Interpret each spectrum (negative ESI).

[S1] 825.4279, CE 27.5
825.4280	1.000 (C42H65O16- precursor)
720.7278	0.017
647.3867	0.024
629.3533	0.028
195.0663	0.028 (C10H11O4-)
173.0092	0.025 (C6H5O6-)
171.1030	0.019 (C9H15O3-)
170.0904	0.033
169.0870	0.452 (C9H13O3-)
151.0762	0.170 (C9H11O2-)
133.0658	0.055 (C9H9O-)
125.0973	0.030 (C8H13O-)
123.0817	0.166 (C8H11O-)
119.0352	0.023 (C4H7O4-)
113.0244	0.068 (C5H5O3-)
101.0245	0.089 (C4H5O3-)
99.0091	0.025 (C4H3O3-)
97.0659	0.111 (C6H9O-)
96.9603	0.111
95.0504	0.087 (C6H7O-)
94.9807	0.120
94.9252	0.062
93.0346	0.017
92.9285	0.016
89.0246	0.069 (C3H5O3-)
87.0090	0.023 (C3H3O3-)
85.0295	0.103 (C4H5O2-)
83.0138	0.032 (C4H3O2-)
79.9574	0.017
73.0294	0.034 (C3H5O2-)
71.0501	0.021 (C4H7O-)
71.0138	0.214 (C3H3O2-)
69.0346	0.024 (C4H5O-)
66.9825	0.018
61.9883	0.302
59.0138	0.183 (C2H3O2-)
Call: Composition C42H65O16-; not identified further. (p = 0.93).

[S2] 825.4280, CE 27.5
825.4281	1.000 (C42H65O16- precursor)
647.3785	0.043
629.3523	0.016
611.3453	0.017
399.1283	0.016
253.0920	0.017
213.0760	0.023
170.0906	0.020
169.0871	0.514 (C9H13O3-)
151.0765	0.162 (C9H11O2-)
133.0658	0.045 (C9H9O-)
125.0971	0.037 (C8H13O-)
123.0818	0.144 (C8H11O-)
119.0347	0.026 (C4H7O4-)
113.0244	0.075 (C5H5O3-)
111.0085	0.018
101.0244	0.104 (C4H5O3-)
99.0454	0.017
99.0091	0.025 (C4H3O3-)
97.0658	0.109 (C6H9O-)
96.9603	0.088
95.0503	0.076 (C6H7O-)
94.9807	0.063
94.9250	0.047
93.0344	0.018
89.0245	0.086 (C3H5O3-)
85.0297	0.081 (C4H5O2-)
83.0504	0.024 (C5H7O-)
83.0138	0.047 (C4H3O2-)
73.0295	0.047 (C3H5O2-)
72.9932	0.016
71.0501	0.035 (C4H7O-)
71.0138	0.230 (C3H3O2-)
69.0345	0.020
61.9883	0.215
59.0138	0.209 (C2H3O2-)
Call: Composition C42H65O16-; not identified further. (p = 0.93).

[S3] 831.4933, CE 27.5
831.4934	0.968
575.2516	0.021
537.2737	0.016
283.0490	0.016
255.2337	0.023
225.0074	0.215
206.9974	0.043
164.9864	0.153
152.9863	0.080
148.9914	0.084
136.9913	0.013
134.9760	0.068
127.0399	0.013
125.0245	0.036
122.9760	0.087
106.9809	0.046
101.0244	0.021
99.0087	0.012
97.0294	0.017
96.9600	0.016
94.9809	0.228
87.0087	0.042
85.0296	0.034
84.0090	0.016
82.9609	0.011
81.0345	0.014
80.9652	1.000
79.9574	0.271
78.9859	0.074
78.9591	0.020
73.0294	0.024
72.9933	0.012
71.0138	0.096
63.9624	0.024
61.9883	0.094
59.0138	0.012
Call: Unknown.

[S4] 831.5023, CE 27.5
831.5010	1.000 (C43H76O13P- precursor)
575.2583	0.015
553.2804	0.048 (C25H46O11P-)
413.2080	0.014
391.2266	0.062 (C19H36O6P-)
297.0390	0.013
279.2341	0.014
278.2208	0.027
277.2173	0.310 (C18H29O2-)
259.0215	0.020
256.2359	0.047
255.2330	0.527 (C16H31O2-)
253.2169	0.014
242.0165	0.010
241.0120	0.284 (C6H10O8P-)
225.0077	0.033
223.0018	0.075 (C6H8O7P-)
206.9973	0.011
164.9861	0.026
152.9961	0.192 (C3H6O5P-)
148.9915	0.016
141.0192	0.010
134.9849	0.010
134.9754	0.020
125.0243	0.010
122.9759	0.031
96.9696	0.165 (H2O4P-)
94.9811	0.031
87.0088	0.016
85.0297	0.012
80.9652	0.283
79.9574	0.060
78.9858	0.021
78.9591	0.786 (O3P-)
71.0138	0.043 (C3H3O2-)
59.0139	0.014
Call: Fragments are those of a phosphatidylinositol. Mass fits PI 16:0_18:3, C43H77O13P, as [M-H]-.

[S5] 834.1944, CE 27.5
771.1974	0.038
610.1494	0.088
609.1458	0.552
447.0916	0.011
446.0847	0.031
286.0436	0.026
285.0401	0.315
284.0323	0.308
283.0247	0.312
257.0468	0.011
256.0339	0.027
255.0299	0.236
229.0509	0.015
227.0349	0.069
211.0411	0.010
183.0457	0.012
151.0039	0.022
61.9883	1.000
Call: Unknown.

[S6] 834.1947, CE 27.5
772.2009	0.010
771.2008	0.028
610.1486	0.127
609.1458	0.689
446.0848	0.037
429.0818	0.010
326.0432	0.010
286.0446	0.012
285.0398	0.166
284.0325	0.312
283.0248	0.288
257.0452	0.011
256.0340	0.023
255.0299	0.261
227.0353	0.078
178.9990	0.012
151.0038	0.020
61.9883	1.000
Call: Unassigned.

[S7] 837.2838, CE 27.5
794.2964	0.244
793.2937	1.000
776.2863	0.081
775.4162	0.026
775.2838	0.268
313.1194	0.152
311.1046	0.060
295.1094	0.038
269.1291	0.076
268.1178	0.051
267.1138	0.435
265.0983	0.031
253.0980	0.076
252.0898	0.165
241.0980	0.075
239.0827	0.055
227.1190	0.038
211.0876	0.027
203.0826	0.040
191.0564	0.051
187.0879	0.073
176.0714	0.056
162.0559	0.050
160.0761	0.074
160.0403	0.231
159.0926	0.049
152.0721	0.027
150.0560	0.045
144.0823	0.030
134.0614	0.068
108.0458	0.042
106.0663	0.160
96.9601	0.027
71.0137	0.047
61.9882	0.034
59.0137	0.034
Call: No confident match or formula.

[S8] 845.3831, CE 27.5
845.3837	0.026 (C40H61O19- precursor)
672.3702	0.021
671.3666	0.095 (C34H55O13-)
630.3565	0.056
629.3535	0.260
612.3458	0.063
611.3435	0.291 (C32H51O11-)
467.2999	0.018
215.0201	0.010
161.0462	0.014
148.0333	0.034
147.0300	1.000 (C5H7O5-)
143.0355	0.014
130.0226	0.010
129.0195	0.499 (C5H5O4-)
119.0346	0.018
117.0194	0.087 (C4H5O4-)
113.0245	0.061 (C5H5O3-)
103.0402	0.048 (C4H7O3-)
101.0245	0.080 (C4H5O3-)
99.0088	0.078 (C4H3O3-)
95.0138	0.020
89.0244	0.058 (C3H5O3-)
86.0328	0.013
85.0295	0.659 (C4H5O2-)
83.0140	0.022
73.0295	0.204 (C3H5O2-)
71.0138	0.153 (C3H3O2-)
59.0138	0.237 (C2H3O2-)
Call: Composition C40H61O19-; not identified further. (p = 0.90).

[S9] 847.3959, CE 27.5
804.4052	0.034
803.4039	0.121
762.4001	0.087
761.3959	0.438
744.3905	0.274
743.3857	1.000 (C37H59O15-)
629.3557	0.075 (C32H53O12-)
611.3416	0.050
599.3418	0.043
581.3381	0.029
467.3007	0.024
233.0668	0.031
149.0461	0.060 (C5H9O5-)
143.0355	0.033
131.0352	0.035
129.0187	0.022
125.0242	0.069 (C6H5O3-)
124.0166	0.026
123.0455	0.021
119.0350	0.066 (C4H7O4-)
113.0246	0.186 (C5H5O3-)
111.0089	0.134 (C5H3O3-)
101.0245	0.303 (C4H5O3-)
99.0089	0.158 (C4H3O3-)
97.0294	0.045 (C5H5O2-)
95.0138	0.050 (C5H3O2-)
89.0245	0.325 (C3H5O3-)
87.0088	0.086 (C3H3O3-)
85.0295	0.263 (C4H5O2-)
83.0138	0.100 (C4H3O2-)
73.0295	0.170 (C3H5O2-)
72.9932	0.071 (C2HO3-)
71.0138	0.594 (C3H3O2-)
69.0347	0.038
61.9884	0.024
59.0138	0.550 (C2H3O2-)
Call: C40H63O19-; most likely C40H64O19 as [M-H]-. No structure assigned. (p = 0.98).

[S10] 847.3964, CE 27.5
847.3972	0.123 (C40H63O19- precursor)
803.4055	0.081
762.3959	0.093
761.3945	0.455
744.3868	0.248
743.3856	1.000 (C37H59O15-)
739.3592	0.045 (C37H55O15-)
629.3524	0.163
611.3449	0.113 (C32H51O11-)
581.3275	0.033
523.2919	0.074 (C28H43O9-)
467.2987	0.036
161.0457	0.043 (C6H9O5-)
149.0454	0.688 (C5H9O5-)
143.0350	0.048 (C6H7O4-)
131.0352	0.129 (C5H7O4-)
129.0192	0.036
125.0244	0.060 (C6H5O3-)
124.0165	0.029
119.0349	0.082 (C4H7O4-)
113.0244	0.266 (C5H5O3-)
111.0088	0.043 (C5H3O3-)
101.0244	0.300 (C4H5O3-)
99.0087	0.205 (C4H3O3-)
97.0298	0.055 (C5H5O2-)
95.0136	0.052 (C5H3O2-)
89.0243	0.306 (C3H5O3-)
87.0087	0.060 (C3H3O3-)
85.0295	0.241 (C4H5O2-)
83.0139	0.111 (C4H3O2-)
73.0294	0.259 (C3H5O2-)
72.9930	0.095 (C2HO3-)
71.0138	0.631 (C3H3O2-)
69.0347	0.049 (C4H5O-)
61.9882	0.091
59.0138	0.731 (C2H3O2-)
Call: C40H63O19-; most likely C40H64O19 as [M-H]-. No structure assigned. (p = 0.98).

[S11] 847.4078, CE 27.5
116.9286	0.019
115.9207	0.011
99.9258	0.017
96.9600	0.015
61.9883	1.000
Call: No confident match or formula.

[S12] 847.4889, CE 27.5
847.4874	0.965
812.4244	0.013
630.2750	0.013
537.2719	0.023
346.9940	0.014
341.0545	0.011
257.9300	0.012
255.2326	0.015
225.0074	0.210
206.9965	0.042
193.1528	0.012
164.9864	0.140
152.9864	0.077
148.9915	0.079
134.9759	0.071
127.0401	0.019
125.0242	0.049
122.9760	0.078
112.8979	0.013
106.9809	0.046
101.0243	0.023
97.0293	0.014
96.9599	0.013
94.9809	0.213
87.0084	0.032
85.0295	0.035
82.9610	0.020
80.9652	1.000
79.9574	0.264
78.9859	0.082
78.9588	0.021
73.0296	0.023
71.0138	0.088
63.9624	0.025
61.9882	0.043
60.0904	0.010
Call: Not annotated.

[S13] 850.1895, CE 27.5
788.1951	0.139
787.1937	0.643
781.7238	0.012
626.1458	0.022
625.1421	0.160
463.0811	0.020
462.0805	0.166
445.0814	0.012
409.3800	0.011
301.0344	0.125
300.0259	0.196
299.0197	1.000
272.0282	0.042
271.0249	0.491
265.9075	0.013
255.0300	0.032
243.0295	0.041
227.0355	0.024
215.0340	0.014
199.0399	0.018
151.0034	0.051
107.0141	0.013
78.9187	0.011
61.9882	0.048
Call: Not annotated.

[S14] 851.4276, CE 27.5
792.4123	0.187
791.4071	1.000 (C38H63O17- loss of C2H4O2)
779.8107	0.028
205.0715	0.073 (C8H13O6-)
163.0610	0.138 (C6H11O5-)
143.0350	0.106 (C6H7O4-)
131.0349	0.088 (C5H7O4-)
119.0348	0.057 (C4H7O4-)
115.0400	0.051 (C5H7O3-)
113.0244	0.108 (C5H5O3-)
103.0400	0.097 (C4H7O3-)
101.0244	0.245 (C4H5O3-)
89.0245	0.178 (C3H5O3-)
87.0451	0.066 (C4H7O2-)
87.0087	0.083 (C3H3O3-)
86.0011	0.035
85.0296	0.135 (C4H5O2-)
83.0139	0.054 (C4H3O2-)
74.8756	0.023
73.0295	0.204 (C3H5O2-)
72.9931	0.067 (C2HO3-)
71.0138	0.320 (C3H3O2-)
69.0345	0.030
61.9882	0.047
59.0137	0.435 (C2H3O2-)
Call: Composition C40H67O19-; not identified further. (p = 0.98).

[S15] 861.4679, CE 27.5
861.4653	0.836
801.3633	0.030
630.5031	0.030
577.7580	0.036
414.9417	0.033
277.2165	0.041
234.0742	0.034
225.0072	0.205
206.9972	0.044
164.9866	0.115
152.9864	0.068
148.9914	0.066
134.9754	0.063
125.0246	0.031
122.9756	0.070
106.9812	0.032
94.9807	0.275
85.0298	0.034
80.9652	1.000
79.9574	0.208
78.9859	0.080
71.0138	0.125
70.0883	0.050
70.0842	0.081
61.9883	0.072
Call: No confident match or formula.

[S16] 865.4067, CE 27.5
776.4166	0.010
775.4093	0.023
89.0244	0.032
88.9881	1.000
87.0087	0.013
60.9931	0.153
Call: Not annotated.

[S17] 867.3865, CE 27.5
867.3858	1.000 (C39H63O21- precursor)
849.3806	0.058 (C39H61O20- loss of H2O)
795.3704	0.039 (C36H59O19- loss of C3H4O2)
641.2666	0.028 (C27H45O17-)
244.1258	0.020
243.1236	0.266 (C12H19O5-)
226.1165	0.028
225.1132	0.477 (C12H17O4-)
221.0662	0.021
208.1059	0.027
207.1025	0.314 (C12H15O3-)
199.1340	0.189 (C11H19O3-)
197.1180	0.030 (C11H17O3-)
191.0553	0.015
181.1233	0.186 (C11H17O2-)
171.1022	0.016
163.1130	0.078 (C11H15O-)
125.0970	0.062 (C8H13O-)
125.0246	0.017
123.0816	0.020 (C8H11O-)
119.0348	0.021 (C4H7O4-)
113.0247	0.048 (C5H5O3-)
101.0245	0.081 (C4H5O3-)
99.0088	0.221 (C4H3O3-)
97.0658	0.030 (C6H9O-)
97.0295	0.047 (C5H5O2-)
89.0244	0.079 (C3H5O3-)
87.0086	0.019
85.0295	0.037 (C4H5O2-)
83.0139	0.017
75.0086	0.015
73.0292	0.018
72.9929	0.018
71.0501	0.025 (C4H7O-)
71.0138	0.109 (C3H3O2-)
61.9883	0.067
Call: Composition C39H63O21-; not identified further. (p = 0.97).

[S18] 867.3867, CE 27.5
867.3865	1.000 (C39H63O21- precursor)
849.3777	0.018
641.2672	0.039 (C27H45O17-)
244.1277	0.017
243.1237	0.278 (C12H19O5-)
226.1165	0.031
225.1132	0.505 (C12H17O4-)
221.0668	0.025 (C8H13O7-)
208.1060	0.022
207.1025	0.338 (C12H15O3-)
199.1339	0.118 (C11H19O3-)
197.1183	0.014
181.1234	0.164 (C11H17O2-)
163.1129	0.091 (C11H15O-)
161.0457	0.011
142.0275	0.019
135.0817	0.010
125.0972	0.074 (C8H13O-)
125.0244	0.016
123.0817	0.014
119.0349	0.012
113.0248	0.024 (C5H5O3-)
110.0375	0.012
109.0656	0.014
101.0245	0.059 (C4H5O3-)
99.0088	0.223 (C4H3O3-)
97.0658	0.025 (C6H9O-)
97.0294	0.062 (C5H5O2-)
95.0504	0.010
89.0244	0.071 (C3H5O3-)
87.0088	0.024 (C3H3O3-)
85.0295	0.026 (C4H5O2-)
73.0295	0.019
71.0502	0.031 (C4H7O-)
71.0138	0.082 (C3H3O2-)
69.0346	0.010
Call: C39H63O21-; most likely C39H64O21 as [M-H]-. No structure assigned. (p = 0.91).

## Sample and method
Species named by the depositors: Lycium chinense
Instrument: Q Exactive
Data set: Reference metabolome of Lycium chinense, several tissues, redundant spectra removed
